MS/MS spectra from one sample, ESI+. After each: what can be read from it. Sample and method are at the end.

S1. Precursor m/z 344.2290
strong (>30%): 327.203 [C14H31O8+]
medium (5-30%): 133.087 [C6H13O3+ from *CCOCCOCCO] 185.081 [C9H13O4+] 177.113 [C8H17O4+ from *CCOCCOCCOCCO] 344.228 [C14H34NO8+ precursor] 89.059 [C4H9O2+ from *CCOCCO] 328.205
Result: Best structure, with high confidence: heptaethylene glycol, OCCOCCOCCOCCOCCOCCOCCO (C14H30O8, [M+NH4]+). Class: Organooxygen compounds. RT 175 s.
Chance of each structure for C14H30O8 [M+NH4]+: 96% heptaethylene glycol, OCCOCCOCCOCCOCCOCCOCCO | 4% something else

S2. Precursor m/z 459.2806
strong (>30%): 459.281 [C20H43O11+ precursor] 133.086 [C6H13O3+] 177.112 [C8H17O4+] 89.059 [C4H9O2+]
medium (5-30%): 221.138 [C10H21O5+] 371.225 [C16H35O9+] 265.161 309.191 [C14H29O7+] 415.249 134.091 149.094 327.202 [C14H31O8+] 283.174 [C12H27O7+] 131.069 175.097 [C8H15O4+] 219.125
weak (<5%): 185.081 178.116 243.134 277.136 416.260 293.103 137.101 153.054 412.241 114.058 267.173 247.140
Result: Tentative: decaethylene glycol (C20H42O11, [M+H]+), O(CCO)CCOCCOCCOCCOCCOCCOCCOCCOCCO, or a close isomer. (Organic oxygen compounds > Organooxygen compounds). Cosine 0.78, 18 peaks. RT 175 s.

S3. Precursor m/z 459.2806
strong (>30%): 459.281 [C20H43O11+ precursor] 133.086 [C6H13O3+ from *CCOCCOCCO] 89.060 [C4H9O2+ from *CCOCCO]
medium (5-30%): 177.113 [C8H17O4+ from *CCOCCOCCOCCO] 221.139 [C10H21O5+ from *CCOCCOCCOCCOCCO] 265.164 [C12H25O6+ from *CCOCCOCCOCCOCCOCCO] 178.115 371.229 [C16H35O9+ from *OCCOCCOCCOCCOCCOCCOCCOCCO] 327.206 87.045
weak (<5%): 415.256 [C18H39O10+] 134.090 416.262 222.141 131.069 [C6H11O3+] 149.096 195.125 283.173 353.220
Result: [M+H]+, C20H42O11, OCCOCCOCCOCCOCCOCCOCCOCCOCCOCCO, decaethylene glycol [level 2]. Class: Organooxygen compounds. RT 178 s.

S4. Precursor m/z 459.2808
strong (>30%): 459.281 [C20H43O11+ precursor] 133.086 [C6H13O3+ from *CCOCCOCCO] 89.060 [C4H9O2+ from *CCOCCO] 177.113 [C8H17O4+ from *CCOCCOCCOCCO]
medium (5-30%): 221.139 [C10H21O5+ from *CCOCCOCCOCCOCCO] 265.164 [C12H25O6+ from *CCOCCOCCOCCOCCOCCO] 415.255 [C18H39O10+]
weak (<5%): 371.230 327.202 [C14H31O8+ from *OCCOCCOCCOCCOCCOCCOCCO] 131.070 [C6H11O3+] 178.118 309.191 [C14H29O7+ from *CCOCCOCCOCCOCCOCCOCCO] 134.090 283.174 [C12H27O7+ from *OCCOCCOCCOCCOCCOCCO] 353.217 [C16H33O8+ from *CCOCCOCCOCCOCCOCCOCCOCCO] 416.256
Result: decaethylene glycol, C20H42O11, [M+H]+, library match (level 2). SMILES C(COCCOCCO)OCCOCCOCCOCCOCCOCCOCCO. Compound class: Organooxygen compounds. RT 179 s.

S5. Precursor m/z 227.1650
strong (>30%): 209.154 [C13H21O2+] 127.112 [C8H15O+] 227.166 [C13H23O3+ precursor] 151.111 [C10H15O+]
medium (5-30%): 191.144 [C13H19O+] 123.080 [C8H11O+] 109.101 [C8H13+] 99.043 [C5H7O2+] 173.133 [C13H17+] 167.143 [C11H19O+] 210.157 99.080 [C6H11O+] 121.101 [C9H13+] 169.125 149.132 [C11H17+] 133.100 [C10H13+] 152.114 93.070 [C7H9+] 95.085 [C7H11+] 126.098 110.106 131.085 [C10H11+] 127.075 [C7H11O2+] 109.066 153.089 149.098 191.108 121.065 [C8H9O+]
Result: Ion C13H23O3+, likely [M+H]+ of C13H22O3; structure open. RT 195 s.

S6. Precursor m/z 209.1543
strong (>30%): 209.154 [C13H21O2+ precursor] 133.102 [C10H13+] 137.097 [C9H13O+] 191.142 [C13H19O+] 151.112 [C10H15O+] 109.101 [C8H13+] 123.081 [C8H11O+] 119.083
medium (5-30%): 127.113 149.132 [C11H17+] 107.085 [C8H11+] 135.081 [C9H11O+] 109.065 [C7H9O+] 191.109 134.104 173.140 149.059 99.044 [C5H7O2+] 95.085 [C7H11+] 127.073 85.064 [C5H9O+] 153.090 [C9H13O2+] 99.081 [C6H11O+] 83.048 167.144 [C11H19O+] 165.127 [C11H17O+] 192.099 111.079 [C7H11O+]
Result: Ion formula C13H21O2+; adduct and structure open. RT 203 s.

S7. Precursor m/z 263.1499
strong (>30%): 245.139 [C12H21O5+] 227.128 [C12H19O4+] 171.101 [C9H15O3+] 125.096 [C8H13O+] 189.111 [C9H17O4+]
medium (5-30%): 97.102 [C7H13+] 246.143 205.086 173.059 153.090 227.163 228.131 190.062 126.100 135.078
weak (<5%): 99.045 172.104 217.087 190.115
Result: Ion C12H23O6+, likely [M+H]+ of C12H22O6; structure open. Class: Hydroxy acids and derivatives. RT 204 s.

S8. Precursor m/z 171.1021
strong (>30%): 97.101 [C7H13+] 125.097 [C8H13O+] 83.087 153.090 [C9H13O2+]
medium (5-30%): 107.085 [C8H11+] 171.102 [C9H15O3+ precursor] 109.101 [C8H13+] 169.062 110.106 135.115 155.108 87.044 [C4H7O2+] 126.106 100.111 133.060 154.094 99.049 145.062 96.087 142.049 93.068 101.095 [C6H13O+] 111.081 [C7H11O+] 143.107 [C8H15O2+] 85.065 [C5H9O+] 160.079 159.064 81.073
Result: Ion formula C9H15O3+; adduct and structure open. RT 205 s.

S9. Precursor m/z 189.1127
strong (>30%): 189.112 [C9H17O4+ precursor] 171.102 [C9H15O3+] 125.096 [C8H13O+]
medium (5-30%): 97.102 [C7H13+] 172.106 135.082 83.086 [C6H11+] 153.091 [C9H13O2+] 107.087
weak (<5%): 143.107 [C8H15O2+] 126.098 133.101 111.080 [C7H11O+] 147.119 93.071 98.107 165.113 101.094 147.080
Result: [M+H]+ of C9H16O4. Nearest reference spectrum Azelaic acid, O=C(O)CCCCCCCC(=O)O; the fit is partial, so an isomer is as likely. Lipid shorthand: FA 9:1;O2. Class: Lipids and lipid-like molecules / Fatty Acyls. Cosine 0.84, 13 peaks. Possibly an in-source product of S7. RT 206 s.

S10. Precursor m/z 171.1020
strong (>30%): 125.096 [C8H13O+] 97.101 [C7H13+] 83.085 [C6H11+] 171.103 [C9H15O3+ precursor]
medium (5-30%): 153.091 [C9H13O2+] 107.085 [C8H11+] 143.104 83.049 [C5H7O+] 109.101 [C8H13+] 126.099 155.105 99.042 119.084 135.081 [C9H11O+] 154.123 93.071 [C7H9+] 137.098 101.026 168.069 143.080 152.116 91.059 101.096 [C6H13O+] 130.007 128.065 99.082 87.048 111.046
Result: Ion formula C9H15O3+; adduct and structure open. RT 208 s.

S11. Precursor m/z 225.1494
strong (>30%): 207.139 [C13H19O2+] 225.148 [C13H21O3+ precursor]
medium (5-30%): 137.097 [C9H13O+] 209.116 [C12H17O3+] 208.141 151.110 135.080 [C9H11O+] 189.127 [C13H17O+] 191.109 209.153 127.111 [C8H15O+] 107.085 [C8H11+] 173.131 149.094 99.043 [C5H7O2+] 181.121 105.071 [C8H9+] 133.101 [C10H13+] 145.101 [C11H13+] 97.064 [C6H9O+] 139.112 [C9H15O+] 180.145 127.073 191.142 167.106 [C10H15O2+] 147.116 [C11H15+] 109.110 123.051
Result: Ion formula C13H21O3+; adduct and structure open. RT 213 s.

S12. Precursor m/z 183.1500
strong (>30%): 156.139 [C9H18NO+] 183.150 [C10H19N2O+ precursor]
medium (5-30%): 157.142
Result: Ion C10H19N2O+, likely [M+H]+ of C10H18N2O; structure open. RT 223 s.

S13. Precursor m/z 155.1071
strong (>30%): 109.100 [C8H13+] 95.086 [C7H11+]
medium (5-30%): 155.107 [C9H15O2+ precursor] 138.101 111.079 127.109 110.108 137.056 96.054 119.086 [C9H11+] 93.067 79.023 137.096 [C9H13O+] 83.084 95.048 [C6H7O+] 99.044 [C5H7O2+] 106.986 109.075 99.084 101.058 107.087 110.081 151.112
weak (<5%): 138.955
Result: Ion formula C9H15O2+; adduct and structure open. RT 226 s.
Chance of each structure for C9H14O2 [M+H]+: 6% 5-pentyl-3H-furan-2-one, CCCCCC1=CCC(=O)O1 | 4% (2-Hydroxymethyl-cyclohexyl)-acetic acid lactone, O=C1CC2CCCCC2CO1 | 90% something else

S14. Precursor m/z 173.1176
strong (>30%): 155.107 [C9H15O2+] 95.085 [C7H11+] 113.096 [C7H13O+] 137.095 [C9H13O+]
medium (5-30%): 109.102 [C8H13+] 93.070 [C7H9+] 156.109 173.117 [C9H17O3+ precursor] 119.086 [C9H11+] 91.054 [C7H7+] 127.112 [C8H15O+] 151.071 89.025 161.083
weak (<5%): 97.066 [C6H9O+] 98.067 145.080 102.060 167.075 155.142 115.062 96.089 87.048 87.077 146.101
Result: Ion C9H17O3+, likely [M+H]+ of C9H16O3; structure open. RT 235 s.

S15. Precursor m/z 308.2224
strong (>30%): 308.223 [C18H30NO3+ precursor]
medium (5-30%): 290.212 [C18H28NO2+] 291.199
weak (<5%): 262.218 [C17H28NO+] 273.185 [C18H25O2+] 179.131 [C11H17NO+•] 192.141 125.097 99.044 [C5H7O2+] 193.120 123.081 [C8H11O+] 245.158 289.178 151.113 119.087 293.211 137.094 271.174 93.070 [C7H9+] 291.160 292.213 292.201 109.103 155.110 157.103 161.095 [C11H13O+] 209.077 147.080 [C10H11O+]
Result: Ion C18H30NO3+, likely [M+H]+ of C18H29NO3; structure open. RT 240 s.
Chance of each structure: 38% O=C(O)CC1(CN2CC3(CCCCC3)CC2=O)CCCCC1 as [M+H]+ | 5% CC1=CC2=CCC3C(C)(C)C(O)C(O)CC3(C)C2CC1=O as [M+NH4]+ | 57% something else

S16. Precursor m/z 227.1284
strong (>30%): 227.128 [C12H19O4+ precursor]
medium (5-30%): 209.116 [C12H17O3+] 163.112 [C11H15O+] 135.117 [C10H15+] 209.155 181.120 127.113 [C8H15O+] 173.132
weak (<5%): 121.099 151.109 95.086 [C7H11+] 93.071 [C7H9+] 125.058 135.080 [C9H11O+] 145.100 [C11H13+] 107.086 [C8H11+] 217.092 211.133 167.143 169.121 [C10H17O2+] 191.146 191.111 210.121 125.096 [C8H13O+] 99.046 97.100 109.103 153.089
Result: Ion formula C12H19O4+; adduct and structure open. RT 243 s.

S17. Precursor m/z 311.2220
strong (>30%): 211.170 [C13H23O2+] 311.222 [C18H31O4+ precursor] 293.212 [C18H29O3+] 275.200 [C18H27O2+] 127.111 [C8H15O+] 155.106 [C9H15O2+] 294.213
medium (5-30%): 209.118 [C12H17O3+] 165.127 [C11H17O+] 193.160 [C13H21O+] 109.100 295.190 [C17H27O4+] 212.170 125.096 [C8H13O+] 143.107 [C8H15O2+] 123.080 [C8H11O+] 133.102 [C10H13+] 107.085 [C8H11+] 207.137 [C13H19O2+] 215.178 151.110 169.120 173.132 189.128 105.069 137.096 [C9H13O+] 127.076 [C7H11O2+] 149.133 [C11H17+]
Result: Ion formula C18H31O4+; adduct and structure open. RT 244 s.

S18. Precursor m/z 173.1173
strong (>30%): 155.108 [C9H15O2+]
medium (5-30%): 109.100 [C8H13+] 137.096 [C9H13O+] 156.109 119.085 [C9H11+] 95.086 [C7H11+] 99.082 127.113 [C8H15O+] 93.068
weak (<5%): 105.033
Result: Ion C9H17O3+, likely [M+H]+ of C9H16O3; structure open. RT 249 s.
Chance of each structure for C9H16O3 [M+H]+: 20% 4-oxononanoic acid, CCCCCC(=O)CCC(=O)O | 6% 6-(2-hydroxybutyl)oxan-2-one, CCC(O)CC1CCCC(=O)O1 | 74% something else

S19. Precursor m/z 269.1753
strong (>30%): 269.175 [C15H25O4+ precursor] 177.128 [C12H17O+]
medium (5-30%): 149.132 [C11H17+] 159.117 [C12H15+] 195.139 [C12H19O2+] 135.117 [C10H15+] 251.164 [C15H23O3+] 179.144 [C12H19O+] 251.202 133.102 [C10H13+] 105.070 [C8H9+] 123.120
weak (<5%): 149.095 [C10H13O+] 125.098 267.159 97.064 [C6H9O+] 95.084 99.081 [C6H11O+] 155.106 209.119 93.070 [C7H9+] 131.086 [C10H11+] 135.082 207.176 [C14H23O+] 111.049 160.121 121.098 235.167
Result: Ion formula C15H25O4+; adduct and structure open. RT 258 s.

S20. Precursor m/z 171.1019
strong (>30%): 171.102 [C9H15O3+ precursor]
medium (5-30%): 107.085 [C8H11+] 99.044 [C5H7O2+] 101.023 [C4H5O3+] 111.044 [C6H7O2+] 125.096 [C8H13O+] 135.080 [C9H11O+] 93.070 [C7H9+] 115.041 85.064 [C5H9O+] 153.091 [C9H13O2+] 97.102 [C7H13+]
weak (<5%): 111.084 79.053 153.129 81.069 [C6H9+] 108.087 136.082 130.007 105.070 [C8H9+] 154.095 97.029 [C5H5O2+] 154.136 117.070 [C9H9+] 82.039 94.075 143.113 100.051
Result: Ion formula C9H15O3+; adduct and structure open. RT 264 s.

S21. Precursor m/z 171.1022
strong (>30%): 171.102 [C9H15O3+ precursor]
medium (5-30%): 99.044 [C5H7O2+] 101.023 [C4H5O3+] 111.044 [C6H7O2+] 107.086 [C8H11+] 125.096 [C8H13O+] 135.080 [C9H11O+] 85.065 [C5H9O+]
weak (<5%): 115.036 83.048 [C5H7O+] 93.069 [C7H9+] 100.046 93.032 97.101 [C7H13+] 108.090 153.093 81.069 [C6H9+] 131.106 136.083 91.054 [C7H7+] 85.030 79.052 154.094 97.028 [C5H5O2+] 109.104 129.053 111.083 160.101
Result: Ion formula C9H15O3+; adduct and structure open. RT 265 s.

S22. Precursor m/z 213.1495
strong (>30%): 195.138 [C12H19O2+] 149.133 [C11H17+]
medium (5-30%): 213.148 [C12H21O3+ precursor] 81.071 [C6H9+] 159.117 [C12H15+] 93.070 [C7H9+] 135.117 [C10H15+] 107.086 [C8H11+] 177.127 [C12H17O+] 196.139 133.102 [C10H13+] 111.081 [C7H11O+] 99.080 [C6H11O+] 153.090 [C9H13O2+] 95.084 150.136 178.134 97.064 136.120 123.116 [C9H15+] 121.103 151.114 91.053 131.085 [C10H11+]
weak (<5%): 95.050 139.111 [C9H15O+] 113.061 [C6H9O2+] 134.105
Result: Ion formula C12H21O3+; adduct and structure open. RT 270 s.

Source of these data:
Listed for the study as a whole: Homo sapiens, environmental samples
Acquired on: maXis
Preparation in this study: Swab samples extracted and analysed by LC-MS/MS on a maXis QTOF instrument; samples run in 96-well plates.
Material: house floor surface
Project: Amazon skin and environmental samples
Tags: Amazon, skin, environment
